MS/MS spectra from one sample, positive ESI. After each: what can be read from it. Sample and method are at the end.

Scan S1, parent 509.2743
	70.0654 ... 16 [C4H8N+]
	72.0810 ... 19 [C4H10N+]
	84.0446 ... 1
	84.0810 ... 1
	86.0964 ... 14 [C5H12N+]
	116.0705 ... 58 [C5H10NO2+]
	120.0806 ... 100 [C8H10N+]
	129.1018 ... 2
	167.0923 ... 1
	169.1328 ... 2
	201.1221 ... 1
	217.1338 ... 1
	219.1490 ... 47 [C13H19N2O+]
	247.1438 ... 33 [C14H19N2O2+]
	263.1387 ... 40 [C14H19N2O3+]
	321.1950 ... 1
	349.1921 ... 2
	394.2122 ... 3
What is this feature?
Ion formula C28H37N4O5+; adduct and structure open. Eluted at 3.6 min.

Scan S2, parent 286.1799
	70.0654 ... 9 [C4H8N+]
	72.0809 ... 1
	84.0809 ... 1 [C5H10N+]
	85.0285 ... 2 [C4H5O2+]
	86.0965 ... 1 [C5H12N+]
	96.0807 ... 17 [C6H10N+]
	98.0964 ... 1
	110.0964 ... 4 [C7H12N+]
	112.0759 ... 1
	136.1120 ... 1
	146.0963 ... 1
	157.0760 ... 1
	163.0755 ... 1
	174.1276 ... 1
	177.0909 ... 29 [C11H13O2+]
	186.1279 ... 1
	187.1116 ... 1
	187.1357 ... 1
	189.0911 ... 2 [C12H13O2+]
	198.1276 ... 1
	200.1430 ... 4 [C14H18N+]
	203.1065 ... 5 [C13H15O2+]
	212.1430 ... 1
	213.0898 ... 1
	214.1587 ... 2 [C15H20N+]
	215.1668 ... 10 [C15H21N+•]
	226.1581 ... 1
	240.1383 ... 4 [C16H18NO+]
	241.0973 ... 4
	254.1532 ... 2 [C17H20NO+]
	257.1538 ... 1
	268.1695 ... 7 [C18H22NO+]
	268.2059 ... 1
	269.1531 ... 3 [C18H21O2+]
	286.1803 ... 100 [precursor]
Which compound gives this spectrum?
Ion formula C18H24NO2+; adduct and structure open. Eluted at 3.5 min.

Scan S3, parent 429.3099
	57.0703 ... 5 [C4H9+]
	70.0654 ... 12 [C4H8N+]
	72.0811 ... 4
	79.0542 ... 3
	82.0650 ... 4
	84.0809 ... 3
	85.0648 ... 3
	86.0964 ... 18 [C5H12N+]
	93.0697 ... 3
	95.0854 ... 4
	105.0697 ... 3
	107.0491 ... 10 [C7H7O+]
	107.0854 ... 11 [C8H11+]
	110.0964 ... 7 [C7H12N+]
	114.0913 ... 2
	128.1069 ... 9 [C7H14NO+]
	131.0853 ... 8 [C10H11+]
	136.1120 ... 4 [C9H14N+]
	138.1275 ... 100 [C9H16N+]
	143.1176 ... 2
	145.0646 ... 20 [C10H9O+]
	145.1008 ... 2
	155.1541 ... 9 [C9H19N2+]
	156.1018 ... 9 [C8H14NO2+]
	157.1011 ... 3
	159.0805 ... 8 [C11H11O+]
	159.1165 ... 10 [C12H15+]
	173.1323 ... 6 [C13H17+]
	181.1333 ... 21 [C10H17N2O+]
	183.1158 ... 2
	187.0739 ... 2
	201.1269 ... 19 [C14H17O+]
	212.1645 ... 2
	335.6873 ... 3
	355.2740 ... 55 [C23H35N2O+]
	429.3108 ... 71 [precursor]
What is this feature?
Ion formula C26H41N2O3+; adduct and structure open. Eluted at 3.6 min.

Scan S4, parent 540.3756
	55.0546 ... 3
	56.0499 ... 3
	70.0654 ... 53 [C4H8N+]
	71.0686 ... 2
	72.0810 ... 39 [C4H10N+]
	84.0445 ... 8 [C4H6NO+]
	84.0808 ... 8 [C5H10N+]
	86.0964 ... 100 [C5H12N+]
	102.0549 ... 5 [C4H8NO2+]
	116.0704 ... 39 [C5H10NO2+]
	120.0806 ... 21 [C8H10N+]
	121.0840 ... 3
	129.1020 ... 11 [C6H13N2O+]
	130.0860 ... 4
	136.0755 ... 6 [C8H10NO+]
	169.1326 ... 4
	171.1488 ... 7 [C9H19N2O+]
	183.1126 ... 5 [C9H15N2O2+]
	183.1481 ... 4 [C10H19N2O+]
	185.1646 ... 61 [C10H21N2O+]
	197.1282 ... 6 [C10H17N2O2+]
	199.1436 ... 11 [C10H19N2O2+]
	199.1801 ... 4
	201.1234 ... 5 [C9H17N2O3+]
	211.1428 ... 4
	213.1237 ... 40 [C10H17N2O3+]
	213.1593 ... 76 [C11H21N2O2+]
	215.1396 ... 6 [C10H19N2O3+]
	227.1391 ... 3
	227.1750 ... 4
	229.1544 ... 8 [C11H21N2O3+]
	267.2072 ... 4 [C15H27N2O2+]
	312.2276 ... 33 [C16H30N3O3+]
	326.2431 ... 18 [C17H32N3O3+]
	397.3172 ... 5 [C21H41N4O3+]
	425.3119 ... 6 [C22H41N4O4+]
Annotation?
Likely formula C27H49N5O6 ([M+H]+, ion C27H50N5O6+). Eluted at 3.3 min.
Ranked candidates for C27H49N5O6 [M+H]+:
- CCC(C)C(NC(=O)C(CC(C)C)NC(=O)C(N)C(C)C)C(=O)NC(C(=O)N1CCCC1C(=O)O)C(C)C (9%)
- CCC(C)C(NC(=O)C(NC(=O)C(N)CC(C)C)C(C)C)C(=O)NC(C(=O)N1CCCC1C(=O)O)C(C)C (in silico) (3%)
- something else (88%)

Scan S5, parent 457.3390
	56.0498 ... 2
	69.0701 ... 3
	70.0654 ... 7 [C4H8N+]
	72.0810 ... 15 [C4H10N+]
	74.0602 ... 2
	84.0808 ... 3
	86.0964 ... 100 [C5H12N+]
	87.0997 ... 9
	88.0393 ... 2
	104.0527 ... 2
	107.0491 ... 1
	110.0712 ... 9 [C5H8N3+]
	116.0705 ... 9 [C5H10NO2+]
	117.0739 ... 4
	129.1021 ... 3
	130.0650 ... 6 [C9H8N+]
	130.0860 ... 4
	140.0164 ... 2
	156.0766 ... 5 [C6H10N3O2+]
	159.0915 ... 6 [C10H11N2+]
	185.1646 ... 27 [C10H21N2O+]
	187.0748 ... 2
	187.1439 ... 2
	199.1802 ... 11 [C11H23N2O+]
	200.1838 ... 7
	201.1863 ... 3
	213.1595 ... 21 [C11H21N2O2+]
	215.1391 ... 2
	227.1752 ... 9 [C12H23N2O2+]
	228.1786 ... 8
	229.1548 ... 2
	229.1810 ... 6
	230.1576 ... 3
	231.1577 ... 2
	245.1858 ... 16 [C12H25N2O3+]
	326.2437 ... 2
What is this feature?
Ion formula C23H45N4O5+; adduct and structure open. Eluted at 3.4 min.

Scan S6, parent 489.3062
	69.0701 ... 2
	70.0654 ... 13 [C4H8N+]
	72.0810 ... 3
	84.0445 ... 1
	86.0964 ... 100 [C5H12N+]
	87.0997 ... 1
	116.0705 ... 62 [C5H10NO2+]
	120.0807 ... 59 [C8H10N+]
	150.0582 ... 1
	159.0914 ... 1
	199.1803 ... 44 [C11H23N2O+]
	203.0699 ... 2
	227.1752 ... 35 [C12H23N2O2+]
	229.1546 ... 6 [C11H21N2O3+]
	232.0975 ... 1
	233.1647 ... 15 [C14H21N2O+]
	261.1597 ... 15 [C15H21N2O2+]
	263.1390 ... 45 [C14H19N2O3+]
	329.2230 ... 3
	374.2442 ... 4 [C21H32N3O3+]
Which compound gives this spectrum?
Likely formula C26H40N4O5 ([M+H]+, ion C26H41N4O5+). Eluted at 3.4 min.
Ranked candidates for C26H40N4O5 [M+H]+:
- CCC(C)C(N)C(=O)NC(Cc1ccccc1)C(=O)NC(C(=O)N1CCCC1C(=O)O)C(C)CC (in silico) (9%)
- CCC(C)C(N)C(=O)NC(Cc1ccccc1)C(=O)NC(CC(C)C)C(=O)N1CCCC1C(=O)O (in silico) (3%)
- CCC(C)C(NC(=O)C(Cc1ccccc1)NC(=O)C(N)CC(C)C)C(=O)N1CCCC1C(=O)O (in silico) (3%)
- something else (85%)

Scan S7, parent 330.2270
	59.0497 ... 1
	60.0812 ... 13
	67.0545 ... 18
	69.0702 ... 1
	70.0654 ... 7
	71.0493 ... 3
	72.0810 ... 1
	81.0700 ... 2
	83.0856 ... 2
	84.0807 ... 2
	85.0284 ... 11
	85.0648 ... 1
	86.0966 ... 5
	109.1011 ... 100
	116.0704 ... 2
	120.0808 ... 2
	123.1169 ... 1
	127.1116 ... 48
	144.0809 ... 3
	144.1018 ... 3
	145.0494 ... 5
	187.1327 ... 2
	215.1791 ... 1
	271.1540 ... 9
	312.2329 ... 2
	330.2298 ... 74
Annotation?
No confident match or formula. Eluted at 3.5 min.

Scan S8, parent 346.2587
	57.0338 ... 1
	60.0812 ... 13 [C3H10N+]
	69.0701 ... 3
	81.0700 ... 2
	83.0856 ... 4 [C6H11+]
	85.0285 ... 100 [C4H5O2+]
	93.0699 ... 2
	95.0854 ... 2
	107.0854 ... 2
	111.0804 ... 2
	121.1011 ... 2
	125.1322 ... 2
	144.1018 ... 3
	148.0038 ... 2
	149.1324 ... 9 [C11H17+]
	167.1429 ... 12 [C11H19O+]
	269.1745 ... 18 [C15H25O4+]
	346.2589 ... 58 [precursor]
Identity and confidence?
CAR 11:0;O, C18H35NO5, [M+H]+; acylcarnitine by its class-specific fragments. Eluted at 3.5 min.

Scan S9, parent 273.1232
	70.0653 ... 1
	86.0964 ... 1
	170.0964 ... 6 [C12H12N+]
	171.0915 ... 1
	198.0911 ... 56 [C13H12NO+]
	215.1628 ... 1
	216.1707 ... 2
	227.0724 ... 3
	227.1177 ... 100 [C14H15N2O+]
	245.1079 ... 1
	255.1929 ... 1
	273.1232 ... 68 [precursor]
Best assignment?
Likely formula C15H16N2O3 ([M+H]+, ion C15H17N2O3+). Eluted at 3.4 min.
Ranked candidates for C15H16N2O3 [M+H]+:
- CCc1nc2ccccc2c(C(=O)NCC(=O)O)c1C (in silico) (7%)
- Cc1ccc(C)n1-c1cccc(C(=O)NCC(=O)O)c1 (in silico) (4%)
- something else (89%)

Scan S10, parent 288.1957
	85.0285 ... 1
	120.0808 ... 1 [C8H10N+]
	144.0807 ... 1
	146.0963 ... 21 [C10H12N+]
	170.0966 ... 1
	171.1041 ... 1
	172.1118 ... 2 [C12H14N+]
	186.1276 ... 2 [C13H16N+]
	197.1182 ... 1
	198.1275 ... 1
	200.1069 ... 1
	200.1430 ... 2 [C14H18N+]
	212.1433 ... 5 [C15H18N+]
	213.1504 ... 1
	214.1590 ... 2 [C15H20N+]
	215.1668 ... 1
	228.1738 ... 1
	238.1591 ... 4 [C17H20N+]
	256.1695 ... 12 [C17H22NO+]
	288.1959 ... 100 [precursor]
Best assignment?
Ion formula C18H26NO2+; adduct and structure open. Eluted at 3.6 min.

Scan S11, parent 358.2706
	55.0547 ... 2
	60.0811 ... 3
	69.0702 ... 2
	70.0654 ... 16 [C4H8N+]
	72.0810 ... 42 [C4H10N+]
	81.0699 ... 5 [C6H9+]
	84.0445 ... 2
	84.0807 ... 2
	85.0284 ... 14 [C4H5O2+]
	86.0964 ... 100 [C5H12N+]
	95.0855 ... 3
	102.0549 ... 2
	102.0913 ... 2
	112.0750 ... 1
	116.0705 ... 3
	119.0853 ... 2
	120.0806 ... 3
	121.1016 ... 1
	122.9035 ... 1
	129.1019 ... 2
	137.1324 ... 5 [C10H17+]
	146.1174 ... 34 [C7H16NO2+]
	148.0598 ... 1
	160.1322 ... 1
	161.1324 ... 3
	171.1492 ... 2
	179.1424 ... 2
	183.1487 ... 4 [C10H19N2O+]
	185.1646 ... 68 [C10H21N2O+]
	211.1461 ... 1
	213.1596 ... 21 [C11H21N2O2+]
	245.1861 ... 6 [C12H25N2O3+]
	251.0798 ... 1
	340.2273 ... 3
	340.2641 ... 2
	358.2759 ... 33
Identity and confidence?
Likely formula C18H35N3O4 ([M+H]+, ion C18H36N3O4+). Eluted at 3.6 min.

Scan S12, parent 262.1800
	68.0497 ... 2 [C4H6N+]
	70.0654 ... 4 [C4H8N+]
	79.0544 ... 2 [C6H7+]
	80.0496 ... 15 [C5H6N+]
	81.0699 ... 2 [C6H9+]
	82.0653 ... 2 [C5H8N+]
	86.0963 ... 5 [C5H12N+]
	87.0997 ... 2
	93.0698 ... 5 [C7H9+]
	94.0651 ... 3 [C6H8N+]
	95.0855 ... 3 [C7H11+]
	98.0599 ... 4 [C5H8NO+]
	105.0699 ... 4 [C8H9+]
	107.0855 ... 10 [C8H11+]
	119.0851 ... 3 [C9H11+]
	120.0807 ... 7 [C8H10N+]
	121.0840 ... 3
	121.1012 ... 2 [C9H13+]
	131.0853 ... 2 [C10H11+]
	133.1011 ... 3 [C10H13+]
	134.0963 ... 2 [C9H12N+]
	143.0854 ... 2 [C11H11+]
	145.1009 ... 3 [C11H13+]
	146.0962 ... 10 [C10H12N+]
	148.0394 ... 2 [C8H6NO2+]
	148.1115 ... 2 [C10H14N+]
	149.0958 ... 3 [C10H13O+]
	157.1012 ... 3 [C12H13+]
	159.1163 ... 2 [C12H15+]
	171.1168 ... 4 [C13H15+]
	216.1744 ... 3 [C15H22N+]
	227.1790 ... 2
	244.1688 ... 3 [C16H22NO+]
	244.2060 ... 12
	260.1641 ... 11
	262.1800 ... 100 [precursor]
Identity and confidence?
Ion formula C16H24NO2+; adduct and structure open. Eluted at 3.4 min.

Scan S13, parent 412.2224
	70.0653 ... 4
	72.0810 ... 34 [C4H10N+]
	84.0807 ... 1
	86.0964 ... 5 [C5H12N+]
	120.0806 ... 100 [C8H10N+]
	129.1021 ... 1
	166.0861 ... 6 [C9H12NO2+]
	219.1490 ... 59 [C13H19N2O+]
	247.1439 ... 14 [C14H19N2O2+]
	265.1551 ... 4
	336.0493 ... 1
Best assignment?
Likely formula C23H29N3O4 ([M+H]+, ion C23H30N3O4+). Eluted at 3.4 min.
Ranked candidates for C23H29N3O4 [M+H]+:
- Val-Phe-Phe, CC(C)C(N)C(=O)NC(Cc1ccccc1)C(=O)NC(Cc1ccccc1)C(=O)O (30%)
- Phe-Val-Phe, CC(C)C(NC(=O)C(N)Cc1ccccc1)C(=O)NC(Cc1ccccc1)C(=O)O (4%)
- something else (66%)

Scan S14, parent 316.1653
	86.0964 ... 1
	115.0539 ... 2
	130.0649 ... 3
	132.0806 ... 9 [C9H10N+]
	142.0650 ... 24 [C10H8N+]
	157.0759 ... 14 [C10H9N2+]
	159.0915 ... 100 [C10H11N2+]
	160.0753 ... 1
	185.0706 ... 28 [C11H9N2O+]
What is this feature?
Tentative composition C17H22N3O3+. Eluted at 3.3 min.

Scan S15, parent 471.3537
	59.0607 ... 2
	69.0703 ... 3
	70.0654 ... 18 [C4H8N+]
	72.0811 ... 4
	81.0701 ... 2
	84.0444 ... 2
	86.0965 ... 100 [C5H12N+]
	98.0601 ... 3
	107.0490 ... 8 [C7H7O+]
	109.0647 ... 2
	110.0712 ... 2
	116.0704 ... 3
	120.0808 ... 5 [C8H10N+]
	123.0442 ... 2
	125.0159 ... 2
	127.0752 ... 2
	129.1024 ... 3
	132.1016 ... 2
	154.0324 ... 7
	155.0702 ... 2
	159.0799 ... 2
	167.0927 ... 7 [C7H11N4O+]
	180.1015 ... 3
	187.0752 ... 20 [C12H11O2+]
	188.0789 ... 2
	196.0526 ... 4
	198.1127 ... 8 [C10H16NO3+]
	199.1804 ... 35 [C11H23N2O+]
	203.0704 ... 2
	204.1014 ... 5 [C12H14NO2+]
	227.1753 ... 27 [C12H23N2O2+]
	245.1859 ... 19 [C12H25N2O3+]
	320.1851 ... 2
	340.2594 ... 2
	342.6937 ... 3
	455.2386 ... 2
What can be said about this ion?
Ion formula C24H47N4O5+; adduct and structure open. Eluted at 3.7 min.

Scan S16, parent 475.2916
	55.0547 ... 2
	56.0499 ... 2
	69.0701 ... 1
	70.0654 ... 25 [C4H8N+]
	72.0810 ... 47 [C4H10N+]
	84.0809 ... 2
	86.0965 ... 67 [C5H12N+]
	87.0997 ... 1
	104.0528 ... 4
	116.0705 ... 78 [C5H10NO2+]
	120.0806 ... 100 [C8H10N+]
	129.1020 ... 2
	167.0927 ... 2
	169.1335 ... 5 [C9H17N2O+]
	183.1493 ... 3
	185.1646 ... 39 [C10H21N2O+]
	187.0751 ... 1
	197.1286 ... 2
	201.1232 ... 1
	211.1439 ... 3
	213.1595 ... 34 [C11H21N2O2+]
	215.1390 ... 14 [C10H19N2O3+]
	217.1355 ... 2
	219.1502 ... 2
	229.1543 ... 2
	233.1647 ... 52 [C14H21N2O+]
	245.1310 ... 1
	247.1455 ... 3
	261.1595 ... 50 [C15H21N2O2+]
	263.1389 ... 36 [C14H19N2O3+]
	315.2066 ... 5 [C19H27N2O2+]
	360.2279 ... 8 [C20H30N3O3+]
	475.2904 ... 2 [precursor]
What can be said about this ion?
Likely formula C25H38N4O5 ([M+H]+, ion C25H39N4O5+). Eluted at 3.3 min.

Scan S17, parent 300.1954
	70.0654 ... 11 [C4H8N+]
	81.0701 ... 1
	84.0809 ... 2 [C5H10N+]
	86.0966 ... 3 [C5H12N+]
	96.0807 ... 21 [C6H10N+]
	98.0965 ... 1 [C6H12N+]
	110.0964 ... 4 [C7H12N+]
	112.0756 ... 1
	112.1121 ... 1 [C7H14N+]
	113.1154 ... 1
	116.0705 ... 1
	130.0650 ... 5 [C9H8N+]
	136.1120 ... 1
	148.0754 ... 2 [C9H10NO+]
	149.0793 ... 2
	159.0918 ... 1
	160.1122 ... 2 [C11H14N+]
	177.0907 ... 1 [C11H13O2+]
	186.1277 ... 6 [C13H16N+]
	188.1429 ... 1 [C13H18N+]
	189.0903 ... 1
	191.1065 ... 27 [C12H15O2+]
	200.1432 ... 1 [C14H18N+]
	201.0912 ... 2 [C13H13O2+]
	201.1265 ... 1 [C14H17O+]
	203.1064 ... 4 [C13H15O2+]
	215.1667 ... 1
	217.1223 ... 5 [C14H17O2+]
	226.1595 ... 1
	227.1074 ... 2 [C15H15O2+]
	254.1537 ... 3 [C17H20NO+]
	268.1703 ... 2 [C18H22NO+]
	282.1853 ... 4 [C19H24NO+]
	282.2213 ... 1
	283.1696 ... 2 [C19H23O2+]
	300.1958 ... 100 [precursor]
What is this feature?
Ion formula C19H26NO2+; adduct and structure open. Eluted at 3.6 min.

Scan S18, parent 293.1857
	86.0964 ... 21 [C5H12N+]
	103.0541 ... 1
	120.0806 ... 100 [C8H10N+]
	126.0217 ... 3
	146.1173 ... 30 [C7H16NO2+]
	233.1644 ... 3
	293.1877 ... 3 [precursor]
Which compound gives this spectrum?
Likely formula C16H24N2O3 ([M+H]+, ion C16H25N2O3+). Eluted at 3.4 min.
Ranked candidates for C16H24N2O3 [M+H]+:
- COC(=O)C(CC(C)C)NC(=O)C(N)Cc1ccccc1 (46%)
- COC(=O)C(Cc1ccccc1)NC(=O)C(N)CC(C)C (7%)
- CCC(C)C(NC(=O)C(N)Cc1ccccc1)C(=O)OC (in silico) (3%)
- something else (44%)

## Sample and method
Source given for the study: environmental samples
Acquired on: Q Exactive
This injection: method: C18 reversed-phase, positive mode, Q Exactive DDA
Study: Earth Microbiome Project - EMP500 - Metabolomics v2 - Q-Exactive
